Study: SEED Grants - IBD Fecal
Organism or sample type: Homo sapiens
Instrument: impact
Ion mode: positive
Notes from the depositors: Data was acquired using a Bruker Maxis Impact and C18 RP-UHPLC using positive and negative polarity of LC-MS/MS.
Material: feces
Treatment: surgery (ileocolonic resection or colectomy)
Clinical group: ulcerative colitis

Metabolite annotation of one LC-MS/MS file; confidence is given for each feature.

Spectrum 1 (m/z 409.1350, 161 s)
ABUNDANT, > 40 %: m/z 301.092 [C17H12F3N2+], 391.125 [C20H18F3N2O3+ (loss of H2O)]
LESS ABUNDANT, 10–40 %: m/z 392.126, 409.137 [precursor]
LOW ABUNDANCE, ≤ 10 %: m/z 227.091, 255.083, 257.101, 302.094, 319.099, 393.129
Call: Best formula C20H19F3N2O4 as [M+H]+; not identified further.

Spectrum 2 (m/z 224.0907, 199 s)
ABUNDANT, > 40 %: m/z 136.038 [C7H6NO2+ (loss of C4H8O2)]
LESS ABUNDANT, 10–40 %: m/z 108.043 [C6H6NO+], 206.079 [C11H12NO3+ (loss of H2O)]
LOW ABUNDANCE, ≤ 10 %: m/z 80.048, 110.062, 207.078
Call: C11H14NO4+; most likely C11H13NO4 as [M+H]+. No structure assigned. Class: Benzene and substituted derivatives. Estimated probability 0.97.
Structure candidates for C11H13NO4 [M+H]+, most likely first: 47% 5-(butanoylamino)-2-hydroxybenzoic acid, CCCC(=O)Nc1ccc(O)c(C(=O)O)c1 | 7% 2-hydroxy-5-(2-methylpropanoylamino)benzoic acid, CC(C)C(=O)Nc1ccc(O)c(C(=O)O)c1 | 46% other

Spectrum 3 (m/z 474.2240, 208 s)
ABUNDANT, > 40 %: m/z 299.102, 317.112
LESS ABUNDANT, 10–40 %: m/z 281.091, 300.107, 318.115
LOW ABUNDANCE, ≤ 10 %: m/z 120.080 [C8H10N+], 180.101 [C10H14NO2+], 301.106
Call: The ion is C24H32N3O7+. Estimated probability 0.96.

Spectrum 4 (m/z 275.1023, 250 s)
ABUNDANT, > 40 %: m/z 229.096 [C13H13N2O2+ (loss of CH2O2)], 257.091 [C14H13N2O3+ (loss of H2O)]
LESS ABUNDANT, 10–40 %: m/z 122.059 [C7H8NO+], 186.092, 201.101 [C12H13N2O+ (loss of C2H2O3)], 258.093, 275.101 [precursor]
LOW ABUNDANCE, ≤ 10 %: m/z 94.063 [C6H8N+], 173.106, 189.102 [C11H13N2O+ (loss of C3H2O3)], 201.067, 202.097, 230.102
Call: C14H15N2O4+; most likely C14H14N2O4 as [M+H]+. No structure assigned. Class: Pyridines and derivatives. Estimated probability 0.96.

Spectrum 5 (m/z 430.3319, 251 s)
ABUNDANT, > 40 %: m/z 430.331 [precursor]
LESS ABUNDANT, 10–40 %: m/z 128.070 [C6H10NO2+]
LOW ABUNDANCE, ≤ 10 %: m/z 100.074 [C5H10NO+], 161.132 [C12H17+], 255.210 [C19H27+], 273.222
Call: The ion is C27H44NO3+. Estimated probability 0.99.

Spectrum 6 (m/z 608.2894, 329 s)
ABUNDANT, > 40 %: m/z 492.310
LESS ABUNDANT, 10–40 %: m/z 236.089 [C12H14NO4+], 321.256, 339.266 [C21H39OS+], 340.270, 493.313
LOW ABUNDANCE, ≤ 10 %: m/z 135.115 [C10H15+], 154.049 [C7H8NO3+], 175.146 [C13H19+], 189.164 [C11H25S+], 215.178 [C16H23+], 231.175 [C13H27OS+], 322.255, 384.216
Call: Level 3: related to the [M+H]+ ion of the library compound, CC(CCC(=O)NCCS(=O)(=O)O)C1CCC2C3CCC4CC(OS(=O)(=O)O)CCC4(C)C3CC(O)C12C, with +C2H4 (+28.0313 Da). That gives C28H49NO9S2 ([M+H]+). The formula is firmer than the structure.
